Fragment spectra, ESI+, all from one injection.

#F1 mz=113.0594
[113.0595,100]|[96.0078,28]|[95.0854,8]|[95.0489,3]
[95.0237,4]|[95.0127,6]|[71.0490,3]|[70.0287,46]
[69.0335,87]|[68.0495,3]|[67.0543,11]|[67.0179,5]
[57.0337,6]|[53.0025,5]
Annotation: Composition C6H9O2+; not identified further. Eluted at 0.0 min.
Structure candidates for C6H10O3 [M+H-H2O]+, most likely first: (Hydroxyethyl)methacrylate, C=C(C)C(=O)OCCO, p=0.30 | other, p=0.70
Assigned peaks: 53.0025 C3HO+ | 57.0337 C3H5O+ | 67.0179 C4H3O+ | 67.0543 C5H7+ | 69.0335 C4H5O+ | 113.0595 precursor

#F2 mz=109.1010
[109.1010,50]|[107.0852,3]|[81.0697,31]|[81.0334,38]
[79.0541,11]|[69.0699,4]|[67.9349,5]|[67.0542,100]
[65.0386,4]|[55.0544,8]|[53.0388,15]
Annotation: Composition C8H13+; not identified further. Eluted at 0.0 min.
Assigned peaks: 53.0388 C4H5+ | 55.0544 C4H7+ | 67.0542 C5H7+ | 79.0541 C6H7+ | 81.0697 C6H9+ | 109.1010 precursor

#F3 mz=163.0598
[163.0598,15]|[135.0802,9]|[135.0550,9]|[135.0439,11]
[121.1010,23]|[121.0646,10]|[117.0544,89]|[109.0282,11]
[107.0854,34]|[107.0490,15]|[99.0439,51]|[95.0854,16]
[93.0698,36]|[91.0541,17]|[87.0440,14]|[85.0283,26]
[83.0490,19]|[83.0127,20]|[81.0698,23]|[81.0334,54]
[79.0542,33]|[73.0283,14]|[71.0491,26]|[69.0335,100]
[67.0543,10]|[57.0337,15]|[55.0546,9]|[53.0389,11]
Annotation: Composition C6H11O5+; not identified further. Eluted at 0.1 min.
Assigned peaks: 53.0389 C4H5+ | 55.0546 C4H7+ | 57.0337 C3H5O+ | 67.0543 C5H7+ | 69.0335 C4H5O+ | 71.0491 C4H7O+ | 73.0283 C3H5O2+ | 81.0334 C5H5O+ | 83.0127 C4H3O2+ | 83.0490 C5H7O+ | 85.0283 C4H5O2+ | 87.0440 C4H7O2+ | 99.0439 C5H7O2+ | 109.0282 C6H5O2+ | 117.0544 C5H9O3+ | 163.0598 precursor

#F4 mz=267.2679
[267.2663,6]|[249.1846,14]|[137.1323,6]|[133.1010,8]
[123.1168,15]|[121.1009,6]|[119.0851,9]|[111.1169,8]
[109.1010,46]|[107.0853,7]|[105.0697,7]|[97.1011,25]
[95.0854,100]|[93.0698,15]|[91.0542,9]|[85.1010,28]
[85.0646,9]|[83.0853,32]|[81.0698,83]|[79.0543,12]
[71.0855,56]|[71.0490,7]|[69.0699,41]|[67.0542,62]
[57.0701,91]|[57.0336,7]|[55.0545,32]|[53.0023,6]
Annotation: Composition C18H35O+; not identified further. Class: Fatty Acyls. Eluted at 0.1 min.
Assigned peaks: 55.0545 C4H7+ | 57.0336 C3H5O+ | 57.0701 C4H9+ | 67.0542 C5H7+ | 69.0699 C5H9+ | 71.0490 C4H7O+ | 71.0855 C5H11+ | 79.0543 C6H7+ | 81.0698 C6H9+ | 83.0853 C6H11+ | 85.0646 C5H9O+ | 85.1010 C6H13+ | 93.0698 C7H9+ | 95.0854 C7H11+ | 97.1011 C7H13+ | 107.0853 C8H11+ | 109.1010 C8H13+ | 111.1169 C8H15+ | 121.1009 C9H13+ | 123.1168 C9H15+ | 137.1323 C10H17+ | 267.2663 precursor

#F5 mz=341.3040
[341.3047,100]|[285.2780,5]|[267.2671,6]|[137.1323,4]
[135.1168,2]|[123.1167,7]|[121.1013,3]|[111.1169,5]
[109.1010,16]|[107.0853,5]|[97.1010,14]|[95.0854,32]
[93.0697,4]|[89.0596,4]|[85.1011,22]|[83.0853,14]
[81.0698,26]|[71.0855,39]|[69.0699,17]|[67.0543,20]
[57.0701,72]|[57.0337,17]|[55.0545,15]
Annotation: Composition C21H41O3+; not identified further. Class: Glycerolipids. Eluted at 0.1 min.
Assigned peaks: 55.0545 C4H7+ | 57.0337 C3H5O+ | 57.0701 C4H9+ | 67.0543 C5H7+ | 69.0699 C5H9+ | 71.0855 C5H11+ | 81.0698 C6H9+ | 83.0853 C6H11+ | 85.1011 C6H13+ | 93.0697 C7H9+ | 95.0854 C7H11+ | 97.1010 C7H13+ | 107.0853 C8H11+ | 109.1010 C8H13+ | 111.1169 C8H15+ | 121.1013 C9H13+ | 123.1167 C9H15+ | 137.1323 C10H17+ | 267.2671 C18H35O+ | 285.2780 C18H37O2+ | 341.3047 precursor

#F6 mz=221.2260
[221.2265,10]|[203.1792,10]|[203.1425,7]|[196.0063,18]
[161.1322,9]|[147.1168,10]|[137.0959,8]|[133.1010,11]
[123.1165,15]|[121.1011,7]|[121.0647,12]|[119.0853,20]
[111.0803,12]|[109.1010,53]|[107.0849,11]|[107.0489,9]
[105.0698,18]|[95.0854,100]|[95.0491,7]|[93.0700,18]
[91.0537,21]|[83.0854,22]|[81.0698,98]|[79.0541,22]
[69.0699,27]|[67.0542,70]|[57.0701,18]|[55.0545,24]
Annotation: Composition C16H29+; not identified further. Eluted at 0.1 min.
Assigned peaks: 55.0545 C4H7+ | 57.0701 C4H9+ | 67.0542 C5H7+ | 69.0699 C5H9+ | 79.0541 C6H7+ | 81.0698 C6H9+ | 83.0854 C6H11+ | 93.0700 C7H9+ | 95.0854 C7H11+ | 107.0849 C8H11+ | 109.1010 C8H13+ | 121.1011 C9H13+ | 123.1165 C9H15+ | 221.2265 precursor

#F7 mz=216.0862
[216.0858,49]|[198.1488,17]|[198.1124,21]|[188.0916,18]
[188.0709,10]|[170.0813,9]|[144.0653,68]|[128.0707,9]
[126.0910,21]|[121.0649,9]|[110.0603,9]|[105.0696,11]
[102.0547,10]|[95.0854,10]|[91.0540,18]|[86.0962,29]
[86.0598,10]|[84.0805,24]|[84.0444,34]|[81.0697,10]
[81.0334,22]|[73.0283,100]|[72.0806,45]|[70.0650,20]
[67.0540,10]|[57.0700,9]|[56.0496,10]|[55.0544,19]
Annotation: Composition C9H14NO5+; not identified further. Eluted at 0.1 min.
Assigned peaks: 55.0544 C4H7+ | 56.0496 C3H6N+ | 57.0700 C4H9+ | 67.0540 C5H7+ | 70.0650 C4H8N+ | 72.0806 C4H10N+ | 73.0283 C3H5O2+ | 81.0334 C5H5O+ | 81.0697 C6H9+ | 84.0444 C4H6NO+ | 84.0805 C5H10N+ | 86.0598 C4H8NO+ | 86.0962 C5H12N+ | 91.0540 C7H7+ | 95.0854 C7H11+ | 102.0547 C4H8NO2+ | 105.0696 C8H9+ | 110.0603 C6H8NO+ | 121.0649 C8H9O+ | 126.0910 C7H12NO+ | 128.0707 C6H10NO2+ | 144.0653 C6H10NO3+ | 170.0813 C8H12NO3+ | 188.0916 C8H14NO4+ | 216.0858 precursor

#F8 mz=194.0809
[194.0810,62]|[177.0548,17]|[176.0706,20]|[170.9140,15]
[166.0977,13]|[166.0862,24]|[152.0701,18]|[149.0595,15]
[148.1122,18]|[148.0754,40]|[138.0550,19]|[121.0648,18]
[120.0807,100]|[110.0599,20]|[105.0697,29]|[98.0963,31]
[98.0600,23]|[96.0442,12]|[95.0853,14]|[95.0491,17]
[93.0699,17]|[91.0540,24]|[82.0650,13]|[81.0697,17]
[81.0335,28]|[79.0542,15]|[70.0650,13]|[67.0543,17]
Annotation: Composition C10H12NO3+; not identified further. Eluted at 0.2 min.
Structure candidates for C10H11NO3 [M+H]+, most likely first: N-Formyl-phenylalanine, O=CNC(Cc1ccccc1)C(=O)O, p=0.10 | other, p=0.90
Assigned peaks: 67.0543 C5H7+ | 70.0650 C4H8N+ | 79.0542 C6H7+ | 81.0335 C5H5O+ | 81.0697 C6H9+ | 82.0650 C5H8N+ | 91.0540 C7H7+ | 93.0699 C7H9+ | 95.0491 C6H7O+ | 95.0853 C7H11+ | 96.0442 C5H6NO+ | 98.0600 C5H8NO+ | 105.0697 C8H9+ | 110.0599 C6H8NO+ | 120.0807 C8H10N+ | 121.0648 C8H9O+ | 138.0550 C7H8NO2+ | 148.0754 C9H10NO+ | 149.0595 C9H9O2+ | 152.0701 C8H10NO2+ | 166.0862 C9H12NO2+ | 176.0706 C10H10NO2+ | 177.0548 C10H9O3+ | 194.0810 precursor

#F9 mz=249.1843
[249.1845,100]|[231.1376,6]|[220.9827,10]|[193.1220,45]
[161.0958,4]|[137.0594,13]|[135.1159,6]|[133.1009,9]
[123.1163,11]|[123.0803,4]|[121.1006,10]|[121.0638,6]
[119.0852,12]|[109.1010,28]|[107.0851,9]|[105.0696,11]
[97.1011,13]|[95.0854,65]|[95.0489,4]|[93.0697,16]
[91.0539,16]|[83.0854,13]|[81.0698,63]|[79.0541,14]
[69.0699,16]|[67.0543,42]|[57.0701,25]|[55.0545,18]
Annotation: Likely formula C16H24O2 ([M+H]+, ion C16H25O2+). Eluted at 0.2 min.
Structure candidates for C16H24O2 [M+H]+, most likely first: 3',5'-Bis(tert-butyl)-4'-hydroxyacetophenone, CC(=O)c1cc(C(C)(C)C)c(O)c(C(C)(C)C)c1, p=0.18 | 1-(3,5-ditert-butyl-2-hydroxyphenyl)ethanone, CC(=O)c1cc(C(C)(C)C)cc(C(C)(C)C)c1O, p=0.05 | other, p=0.77
Assigned peaks: 55.0545 C4H7+ | 57.0701 C4H9+ | 67.0543 C5H7+ | 69.0699 C5H9+ | 79.0541 C6H7+ | 81.0698 C6H9+ | 83.0854 C6H11+ | 91.0539 C7H7+ | 93.0697 C7H9+ | 95.0489 C6H7O+ | 95.0854 C7H11+ | 97.1011 C7H13+ | 105.0696 C8H9+ | 107.0851 C8H11+ | 109.1010 C8H13+ | 119.0852 C9H11+ | 121.0638 C8H9O+ | 121.1006 C9H13+ | 123.0803 C8H11O+ | 123.1163 C9H15+ | 133.1009 C10H13+ | 135.1159 C10H15+ | 137.0594 C8H9O2+ | 161.0958 C11H13O+ | 193.1220 C12H17O2+ | 249.1845 precursor

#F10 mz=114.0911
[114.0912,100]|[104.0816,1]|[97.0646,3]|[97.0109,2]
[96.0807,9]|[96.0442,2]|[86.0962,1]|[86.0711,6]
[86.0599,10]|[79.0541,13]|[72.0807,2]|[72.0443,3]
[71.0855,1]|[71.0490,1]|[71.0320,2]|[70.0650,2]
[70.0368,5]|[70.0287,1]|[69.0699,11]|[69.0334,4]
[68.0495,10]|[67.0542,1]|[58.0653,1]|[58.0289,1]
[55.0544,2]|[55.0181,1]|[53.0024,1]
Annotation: Composition C6H12NO+; not identified further. Eluted at 0.2 min.
Assigned peaks: 53.0024 C3HO+ | 55.0181 C3H3O+ | 55.0544 C4H7+ | 58.0289 C2H4NO+ | 58.0653 C3H8N+ | 67.0542 C5H7+ | 68.0495 C4H6N+ | 69.0334 C4H5O+ | 69.0699 C5H9+ | 70.0287 C3H4NO+ | 70.0650 C4H8N+ | 71.0490 C4H7O+ | 71.0855 C5H11+ | 72.0443 C3H6NO+ | 72.0807 C4H10N+ | 79.0541 C6H7+ | 86.0599 C4H8NO+ | 86.0962 C5H12N+ | 96.0807 C6H10N+ | 97.0646 C6H9O+ | 114.0912 precursor

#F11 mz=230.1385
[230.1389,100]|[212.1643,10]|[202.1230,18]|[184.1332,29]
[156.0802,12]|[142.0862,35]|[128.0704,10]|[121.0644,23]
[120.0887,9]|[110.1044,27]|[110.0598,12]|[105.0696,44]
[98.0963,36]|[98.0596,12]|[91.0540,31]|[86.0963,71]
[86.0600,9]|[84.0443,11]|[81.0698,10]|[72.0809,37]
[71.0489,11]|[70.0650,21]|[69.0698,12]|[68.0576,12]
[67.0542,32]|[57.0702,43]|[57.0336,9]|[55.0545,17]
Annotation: Composition C11H20NO4+; not identified further. Eluted at 0.2 min.
Assigned peaks: 55.0545 C4H7+ | 57.0336 C3H5O+ | 57.0702 C4H9+ | 67.0542 C5H7+ | 69.0698 C5H9+ | 70.0650 C4H8N+ | 71.0489 C4H7O+ | 72.0809 C4H10N+ | 81.0698 C6H9+ | 84.0443 C4H6NO+ | 86.0600 C4H8NO+ | 86.0963 C5H12N+ | 91.0540 C7H7+ | 98.0596 C5H8NO+ | 98.0963 C6H12N+ | 105.0696 C8H9+ | 110.0598 C6H8NO+ | 121.0644 C8H9O+ | 128.0704 C6H10NO2+ | 142.0862 C7H12NO2+ | 184.1332 C10H18NO2+ | 230.1389 precursor

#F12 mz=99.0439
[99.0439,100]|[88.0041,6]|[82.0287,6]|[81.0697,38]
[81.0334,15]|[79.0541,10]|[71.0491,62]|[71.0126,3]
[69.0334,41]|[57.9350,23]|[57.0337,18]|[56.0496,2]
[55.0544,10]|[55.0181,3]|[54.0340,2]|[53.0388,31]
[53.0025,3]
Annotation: Composition C5H7O2+; not identified further. Possibly formed in the source. Eluted at 0.2 min.
Assigned peaks: 53.0025 C3HO+ | 53.0388 C4H5+ | 55.0181 C3H3O+ | 55.0544 C4H7+ | 57.0337 C3H5O+ | 69.0334 C4H5O+ | 71.0126 C3H3O2+ | 71.0491 C4H7O+ | 81.0334 C5H5O+ | 99.0439 precursor

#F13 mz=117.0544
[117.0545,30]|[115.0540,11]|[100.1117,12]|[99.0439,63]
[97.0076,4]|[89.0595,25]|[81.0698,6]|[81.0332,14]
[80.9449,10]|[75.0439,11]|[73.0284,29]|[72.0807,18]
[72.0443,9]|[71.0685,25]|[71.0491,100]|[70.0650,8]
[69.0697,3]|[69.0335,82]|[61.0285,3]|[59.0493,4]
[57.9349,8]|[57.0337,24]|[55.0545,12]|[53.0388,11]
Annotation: Likely formula C5H8O3 ([M+H]+, ion C5H9O3+). Eluted at 0.2 min.
Structure candidates for C5H8O3 [M+H]+, most likely first: 2-(hydroxymethyl)-2,3-dihydrofuran-3-ol, OCC1OC=CC1O, p=0.08 | 3,7-dioxabicyclo[4.1.0]heptan-5-ol, OC1COCC2OC12, p=0.04 | other, p=0.88
Assigned peaks: 53.0388 C4H5+ | 55.0545 C4H7+ | 57.0337 C3H5O+ | 69.0335 C4H5O+ | 71.0491 C4H7O+ | 73.0284 C3H5O2+ | 75.0439 C3H7O2+ | 81.0332 C5H5O+ | 89.0595 C4H9O2+ | 99.0439 C5H7O2+ | 117.0545 precursor

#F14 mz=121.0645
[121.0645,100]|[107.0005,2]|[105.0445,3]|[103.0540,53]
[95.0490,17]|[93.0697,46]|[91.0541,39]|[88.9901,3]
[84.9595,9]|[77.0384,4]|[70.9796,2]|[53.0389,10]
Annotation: Composition C8H9O+; not identified further. Eluted at 0.3 min.
Assigned peaks: 53.0389 C4H5+ | 77.0384 C6H5+ | 91.0541 C7H7+ | 93.0697 C7H9+ | 95.0490 C6H7O+ | 103.0540 C8H7+ | 121.0645 precursor

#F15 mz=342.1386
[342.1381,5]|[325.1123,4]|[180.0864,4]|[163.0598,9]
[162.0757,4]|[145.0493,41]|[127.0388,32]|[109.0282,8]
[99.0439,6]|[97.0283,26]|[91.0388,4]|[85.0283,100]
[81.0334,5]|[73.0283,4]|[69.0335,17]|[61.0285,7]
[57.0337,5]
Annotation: Likely formula C12H20O10 ([M+NH4]+, ion C12H24NO10+). Eluted at 0.4 min.
Structure candidates for C12H20O10 [M+NH4]+, most likely first: bis-fructose 2',1:2,1'-dianhydride, OCC1OC2(COC3(CO2)OC(CO)C(O)C3O)C(O)C1O, p=0.11 | OCC1OC(O)C(O)C(O)C1OC1OC2COC(C2O)C1O, p=0.10 | OCC1OC2OCC3(OCC(O)C(O)C3O)OC2C(O)C1O, p=0.10 | OCC1OC2OC3C(OC(CO)C(O)C3O)OC2C(O)C1O, p=0.10 | OCC1OC2OCC3(OC(CO)C(O)C3O)OC2C(O)C1O, p=0.09 | other, p=0.50
Assigned peaks: 57.0337 C3H5O+ | 61.0285 C2H5O2+ | 69.0335 C4H5O+ | 81.0334 C5H5O+ | 85.0283 C4H5O2+ | 91.0388 C3H7O3+ | 97.0283 C5H5O2+ | 99.0439 C5H7O2+ | 109.0282 C6H5O2+ | 127.0388 C6H7O3+ | 145.0493 C6H9O4+ | 162.0757 C6H12NO4+ | 163.0598 C6H11O5+ | 180.0864 C6H14NO5+ | 342.1381 precursor

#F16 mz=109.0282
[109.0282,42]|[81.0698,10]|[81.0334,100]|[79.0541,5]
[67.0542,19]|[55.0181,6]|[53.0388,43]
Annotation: Composition C6H5O2+; not identified further. Eluted at 0.4 min.
Assigned peaks: 53.0388 C4H5+ | 55.0181 C3H3O+ | 81.0334 C5H5O+ | 109.0282 precursor

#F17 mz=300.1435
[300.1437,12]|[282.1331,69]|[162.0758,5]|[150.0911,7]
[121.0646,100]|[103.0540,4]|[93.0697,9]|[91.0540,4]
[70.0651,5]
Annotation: Likely formula C14H21NO6 ([M+H]+, ion C14H22NO6+). Eluted at 0.5 min.
Structure candidates for C14H21NO6 [M+H]+, most likely first: Oc1ccc(CCNCC2(O)OCC(O)C(O)C2O)cc1 (in silico), p=0.06 | OCC1OC(O)(CNCCc2ccc(O)cc2)C(O)C1O (in silico), p=0.05 | other, p=0.89
Assigned peaks: 70.0651 C4H8N+ | 93.0697 C7H9+ | 103.0540 C8H7+ | 121.0646 C8H9O+ | 150.0911 C9H12NO+ | 162.0758 C6H12NO4+ | 282.1331 C14H20NO5+ | 300.1437 precursor

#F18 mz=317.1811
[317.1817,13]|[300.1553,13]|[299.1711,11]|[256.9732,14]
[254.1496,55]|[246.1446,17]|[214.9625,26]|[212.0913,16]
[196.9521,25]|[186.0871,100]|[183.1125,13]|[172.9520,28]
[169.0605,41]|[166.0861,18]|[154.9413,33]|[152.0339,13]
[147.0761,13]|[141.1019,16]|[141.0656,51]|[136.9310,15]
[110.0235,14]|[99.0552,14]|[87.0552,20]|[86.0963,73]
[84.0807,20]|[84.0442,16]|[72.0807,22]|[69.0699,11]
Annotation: Likely formula C13H24N4O5 ([M+H]+, ion C13H25N4O5+). Class: Polypeptides. Eluted at 0.5 min.
Structure candidates for C13H24N4O5 [M+H]+, most likely first: Ala-Asn-Leu, CC(C)CC(NC(=O)C(CC(N)=O)NC(=O)C(C)N)C(=O)O, p=0.14 | Ala-Asn-Ile, CCC(C)C(NC(=O)C(CC(N)=O)NC(=O)C(C)N)C(=O)O, p=0.07 | other, p=0.79
Assigned peaks: 69.0699 C5H9+ | 72.0807 C4H10N+ | 84.0442 C4H6NO+ | 84.0807 C5H10N+ | 86.0963 C5H12N+ | 87.0552 C3H7N2O+ | 99.0552 C4H7N2O+ | 110.0235 C5H4NO2+ | 141.0656 C6H9N2O2+ | 141.1019 C7H13N2O+ | 147.0761 C5H11N2O3+ | 152.0339 C7H6NO3+ | 166.0861 C9H12NO2+ | 169.0605 C7H9N2O3+ | 183.1125 C9H15N2O2+ | 186.0871 C7H12N3O3+ | 212.0913 C10H14NO4+ | 246.1446 C10H20N3O4+ | 254.1496 C12H20N3O3+ | 299.1711 C13H23N4O4+ | 300.1553 C13H22N3O5+ | 317.1817 precursor

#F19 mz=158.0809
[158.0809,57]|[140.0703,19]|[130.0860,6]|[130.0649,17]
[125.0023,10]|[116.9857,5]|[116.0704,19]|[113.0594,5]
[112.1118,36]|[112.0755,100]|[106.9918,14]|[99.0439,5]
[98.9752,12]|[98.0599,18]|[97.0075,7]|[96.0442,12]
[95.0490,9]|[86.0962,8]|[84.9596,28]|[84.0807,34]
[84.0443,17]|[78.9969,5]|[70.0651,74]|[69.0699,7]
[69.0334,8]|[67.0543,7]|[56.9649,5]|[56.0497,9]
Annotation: Composition C7H12NO3+; not identified further. Eluted at 0.6 min.
Assigned peaks: 56.0497 C3H6N+ | 67.0543 C5H7+ | 69.0334 C4H5O+ | 69.0699 C5H9+ | 70.0651 C4H8N+ | 84.0443 C4H6NO+ | 84.0807 C5H10N+ | 86.0962 C5H12N+ | 95.0490 C6H7O+ | 96.0442 C5H6NO+ | 98.0599 C5H8NO+ | 99.0439 C5H7O2+ | 112.0755 C6H10NO+ | 113.0594 C6H9O2+ | 116.0704 C5H10NO2+ | 130.0860 C6H12NO2+ | 140.0703 C7H10NO2+ | 158.0809 precursor

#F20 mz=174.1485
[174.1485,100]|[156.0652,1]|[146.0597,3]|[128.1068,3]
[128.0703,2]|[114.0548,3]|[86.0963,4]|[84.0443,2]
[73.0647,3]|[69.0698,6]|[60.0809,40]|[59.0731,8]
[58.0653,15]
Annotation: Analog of Valine betaine (CC(C)C(C(=O)[O-])[N+](C)(C)C); mass difference +14.0157, +CH2. That gives C9H19NO2 ([M+H]+). Likely change: one more CH2 (methylated form or homolog). The link is tentative. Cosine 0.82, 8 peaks. Eluted at 0.6 min.
Assigned peaks: 58.0653 C3H8N+ | 60.0809 C3H10N+ | 69.0698 C5H9+ | 73.0647 C4H9O+ | 86.0963 C5H12N+ | 174.1485 precursor

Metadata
Source: Mus musculus
MS platform: Q Exactive
Method: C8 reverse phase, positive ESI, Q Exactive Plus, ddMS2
Material: stomach tissue
Title: Mice GIMap Stomach Positive
